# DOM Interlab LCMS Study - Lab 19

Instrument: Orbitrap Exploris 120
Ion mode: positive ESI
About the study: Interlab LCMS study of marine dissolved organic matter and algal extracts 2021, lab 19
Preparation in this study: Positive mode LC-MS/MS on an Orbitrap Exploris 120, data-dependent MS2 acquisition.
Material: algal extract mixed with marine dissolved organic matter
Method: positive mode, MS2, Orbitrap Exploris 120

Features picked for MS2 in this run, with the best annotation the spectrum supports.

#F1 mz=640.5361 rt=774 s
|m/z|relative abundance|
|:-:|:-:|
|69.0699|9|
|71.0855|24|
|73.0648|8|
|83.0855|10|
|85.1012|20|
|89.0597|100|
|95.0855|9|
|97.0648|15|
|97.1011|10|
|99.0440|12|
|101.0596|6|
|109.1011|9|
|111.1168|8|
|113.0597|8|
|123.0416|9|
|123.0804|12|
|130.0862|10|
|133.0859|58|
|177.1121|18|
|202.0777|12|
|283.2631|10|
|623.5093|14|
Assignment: C34H74NO9+; most likely C34H70O9 as [M+NH4]+. No structure assigned. Class: Organooxygen compounds.
Ranked candidates for C34H70O9 [M+NH4]+: 0.30 CCCCCCCCCCCCCCCCCCOCCOCCOCCOCCOCCOCCOCCOCCO | 0.70 not listed
Assigned peaks: 69.0699 = C5H9+ | 71.0855 = C5H11+ | 73.0648 = C4H9O+ | 83.0855 = C6H11+ | 85.1012 = C6H13+ | 95.0855 = C7H11+ | 97.0648 = C6H9O+ | 97.1011 = C7H13+ | 99.0440 = C5H7O2+ | 101.0596 = C5H9O2+ | 109.1011 = C8H13+ | 111.1168 = C8H15+ | 113.0597 = C6H9O2+ | 283.2631 = C18H35O2+ | 623.5093 = C34H71O9+ (NH3 lost)

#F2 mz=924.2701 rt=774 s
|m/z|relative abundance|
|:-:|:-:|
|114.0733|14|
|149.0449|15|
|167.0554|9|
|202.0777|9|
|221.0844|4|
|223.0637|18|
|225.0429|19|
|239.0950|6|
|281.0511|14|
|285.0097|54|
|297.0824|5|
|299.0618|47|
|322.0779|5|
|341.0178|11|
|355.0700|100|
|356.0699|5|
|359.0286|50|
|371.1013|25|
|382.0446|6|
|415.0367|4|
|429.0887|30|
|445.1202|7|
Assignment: Unknown.

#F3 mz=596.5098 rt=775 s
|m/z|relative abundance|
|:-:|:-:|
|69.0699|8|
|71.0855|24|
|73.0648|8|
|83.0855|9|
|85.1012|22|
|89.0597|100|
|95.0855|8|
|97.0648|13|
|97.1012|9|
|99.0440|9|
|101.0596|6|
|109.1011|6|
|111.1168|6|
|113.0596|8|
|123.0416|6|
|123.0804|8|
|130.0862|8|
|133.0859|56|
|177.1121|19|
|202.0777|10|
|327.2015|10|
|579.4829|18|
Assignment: C32H70NO8+; most likely C32H66O8 as [M+NH4]+. No structure assigned. Class: Organooxygen compounds.
Ranked candidates for C32H66O8 [M+NH4]+: 0.51 CCCCCCCCCCCCCCCCCCOCCOCCOCCOCCOCCOCCOCCO | 0.49 not listed
Assigned peaks: 69.0699 = C5H9+ | 71.0855 = C5H11+ | 73.0648 = C4H9O+ | 83.0855 = C6H11+ | 85.1012 = C6H13+ | 95.0855 = C7H11+ | 97.0648 = C6H9O+ | 97.1012 = C7H13+ | 99.0440 = C5H7O2+ | 101.0596 = C5H9O2+ | 109.1011 = C8H13+ | 111.1168 = C8H15+ | 113.0596 = C6H9O2+ | 327.2015 = C14H31O8+ | 579.4829 = C32H67O8+ (NH3 lost)

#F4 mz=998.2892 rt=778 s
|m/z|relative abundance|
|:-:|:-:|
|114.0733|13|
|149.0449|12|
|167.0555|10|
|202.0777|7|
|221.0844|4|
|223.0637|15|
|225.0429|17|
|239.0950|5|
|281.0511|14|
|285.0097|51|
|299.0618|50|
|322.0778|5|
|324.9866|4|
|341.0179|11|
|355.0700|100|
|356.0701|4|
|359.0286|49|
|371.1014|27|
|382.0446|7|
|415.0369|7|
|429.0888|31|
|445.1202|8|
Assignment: Unknown.

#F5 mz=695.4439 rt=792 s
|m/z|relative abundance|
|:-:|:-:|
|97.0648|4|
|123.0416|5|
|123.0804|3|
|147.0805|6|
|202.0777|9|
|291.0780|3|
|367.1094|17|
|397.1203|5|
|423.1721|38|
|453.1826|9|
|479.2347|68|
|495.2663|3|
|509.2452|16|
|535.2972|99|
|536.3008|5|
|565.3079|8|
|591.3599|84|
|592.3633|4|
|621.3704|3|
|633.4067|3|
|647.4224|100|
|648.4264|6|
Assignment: Not annotated.

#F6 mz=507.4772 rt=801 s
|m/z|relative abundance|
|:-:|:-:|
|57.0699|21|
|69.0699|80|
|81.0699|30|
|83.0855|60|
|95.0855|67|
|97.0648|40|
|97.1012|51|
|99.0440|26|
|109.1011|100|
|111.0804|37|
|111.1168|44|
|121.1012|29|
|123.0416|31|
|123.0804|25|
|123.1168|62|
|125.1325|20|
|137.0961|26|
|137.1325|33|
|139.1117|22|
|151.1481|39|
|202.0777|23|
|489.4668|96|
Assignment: Composition C33H63O3+; not identified further.
Assigned peaks: 57.0699 = C4H9+ | 69.0699 = C5H9+ | 81.0699 = C6H9+ | 83.0855 = C6H11+ | 95.0855 = C7H11+ | 97.0648 = C6H9O+ | 97.1012 = C7H13+ | 99.0440 = C5H7O2+ | 109.1011 = C8H13+ | 111.0804 = C7H11O+ | 111.1168 = C8H15+ | 123.1168 = C9H15+ | 125.1325 = C9H17+ | 137.0961 = C9H13O+ | 137.1325 = C10H17+ | 139.1117 = C9H15O+ | 151.1481 = C11H19+ | 489.4668 = C33H61O2+ (H2O lost)

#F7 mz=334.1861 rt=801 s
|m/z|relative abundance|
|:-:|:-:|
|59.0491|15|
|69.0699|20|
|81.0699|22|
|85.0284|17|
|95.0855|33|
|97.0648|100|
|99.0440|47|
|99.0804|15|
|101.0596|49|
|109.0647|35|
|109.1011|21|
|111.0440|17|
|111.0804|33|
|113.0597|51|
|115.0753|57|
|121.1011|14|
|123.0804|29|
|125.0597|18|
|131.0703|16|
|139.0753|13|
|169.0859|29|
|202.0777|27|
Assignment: C15H28NO7+; most likely C15H24O7 as [M+NH4]+. No structure assigned.
Assigned peaks: 59.0491 = C3H7O+ | 69.0699 = C5H9+ | 81.0699 = C6H9+ | 85.0284 = C4H5O2+ | 95.0855 = C7H11+ | 97.0648 = C6H9O+ | 99.0440 = C5H7O2+ | 99.0804 = C6H11O+ | 101.0596 = C5H9O2+ | 109.0647 = C7H9O+ | 109.1011 = C8H13+ | 111.0440 = C6H7O2+ | 111.0804 = C7H11O+ | 113.0597 = C6H9O2+ | 115.0753 = C6H11O2+ | 125.0597 = C7H9O2+ | 131.0703 = C6H11O3+ | 139.0753 = C8H11O2+ | 169.0859 = C9H13O3+

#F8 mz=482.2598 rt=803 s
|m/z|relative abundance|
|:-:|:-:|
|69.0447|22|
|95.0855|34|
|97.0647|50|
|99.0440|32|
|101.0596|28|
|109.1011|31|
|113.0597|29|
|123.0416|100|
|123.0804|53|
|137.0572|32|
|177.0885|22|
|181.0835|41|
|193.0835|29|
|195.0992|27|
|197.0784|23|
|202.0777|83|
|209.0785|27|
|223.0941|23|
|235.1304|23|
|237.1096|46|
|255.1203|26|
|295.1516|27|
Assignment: Unknown.

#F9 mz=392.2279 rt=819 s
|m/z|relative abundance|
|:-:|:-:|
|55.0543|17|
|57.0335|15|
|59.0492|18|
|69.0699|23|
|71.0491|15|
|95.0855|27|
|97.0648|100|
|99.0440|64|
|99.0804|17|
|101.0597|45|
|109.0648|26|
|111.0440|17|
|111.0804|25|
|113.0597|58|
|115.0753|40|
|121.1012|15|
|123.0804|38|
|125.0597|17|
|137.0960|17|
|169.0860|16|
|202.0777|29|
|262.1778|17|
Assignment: C18H34NO8+; most likely C18H30O8 as [M+NH4]+. No structure assigned.
Ranked candidates for C18H30O8 [M+NH4]+: 0.07 CC(OCC1CO1)C(OCC1CO1)C(OCC1CO1)C(C)OCC1CO1 | 0.04 C(OCC(COCC1CO1)C(COCC1CO1)COCC1CO1)C1CO1 | 0.89 not listed
Assigned peaks: 55.0543 = C4H7+ | 57.0335 = C3H5O+ | 59.0492 = C3H7O+ | 69.0699 = C5H9+ | 71.0491 = C4H7O+ | 95.0855 = C7H11+ | 97.0648 = C6H9O+ | 99.0440 = C5H7O2+ | 99.0804 = C6H11O+ | 101.0597 = C5H9O2+ | 109.0648 = C7H9O+ | 111.0440 = C6H7O2+ | 111.0804 = C7H11O+ | 113.0597 = C6H9O2+ | 115.0753 = C6H11O2+ | 125.0597 = C7H9O2+ | 137.0960 = C9H13O+ | 169.0860 = C9H13O3+

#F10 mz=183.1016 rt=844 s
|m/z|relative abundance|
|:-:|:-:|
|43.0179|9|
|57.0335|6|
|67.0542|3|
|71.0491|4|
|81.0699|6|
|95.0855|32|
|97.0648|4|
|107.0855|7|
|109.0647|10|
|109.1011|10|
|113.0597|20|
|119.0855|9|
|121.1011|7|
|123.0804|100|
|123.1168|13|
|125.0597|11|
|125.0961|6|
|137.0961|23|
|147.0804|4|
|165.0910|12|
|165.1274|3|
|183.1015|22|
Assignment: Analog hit: Cantharidin | CC12C(=O)OC(=O)C1(C)C1CCC2O1 | [M+H]+ | delta -13.9793 | +H2 -O. Likely C10H14O3, observed as [M+H]+. The scaffold is a hypothesis.
Assigned peaks: 67.0542 = C5H7+ | 71.0491 = C4H7O+ | 81.0699 = C6H9+ | 95.0855 = C7H11+ (C3H4O3 lost) | 107.0855 = C8H11+ (C2H4O3 lost) | 109.0647 = C7H9O+ (C3H6O2 lost) | 109.1011 = C8H13+ (C2H2O3 lost) | 119.0855 = C9H11+ (CH2O2 + H2O lost) | 125.0597 = C7H9O2+ (C3H6O lost) | 125.0961 = C8H13O+ (C2H2O2 lost) | 137.0961 = C9H13O+ (CH2O2 lost) | 165.0910 = C10H13O2+ (H2O lost) | 183.1015 = precursor

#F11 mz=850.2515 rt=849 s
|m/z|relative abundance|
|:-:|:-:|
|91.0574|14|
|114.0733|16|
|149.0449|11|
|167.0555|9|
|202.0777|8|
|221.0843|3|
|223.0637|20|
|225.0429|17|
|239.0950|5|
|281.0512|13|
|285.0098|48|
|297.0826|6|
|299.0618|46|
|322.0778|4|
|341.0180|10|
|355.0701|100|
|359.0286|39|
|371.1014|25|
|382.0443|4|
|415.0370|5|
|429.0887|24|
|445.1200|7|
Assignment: Not annotated.

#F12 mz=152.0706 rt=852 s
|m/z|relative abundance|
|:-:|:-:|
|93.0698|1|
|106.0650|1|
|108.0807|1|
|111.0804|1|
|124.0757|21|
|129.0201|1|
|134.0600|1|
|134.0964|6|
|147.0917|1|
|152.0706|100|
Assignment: C8H10NO2+; most likely C8H9NO2 as [M+H]+. No structure assigned. Class: Pyridines and derivatives.
Assigned peaks: 106.0650 = C7H8N+ (CH2O2 lost) | 124.0757 = C7H10NO+ (CO lost) | 134.0600 = C8H8NO+ (H2O lost) | 152.0706 = precursor
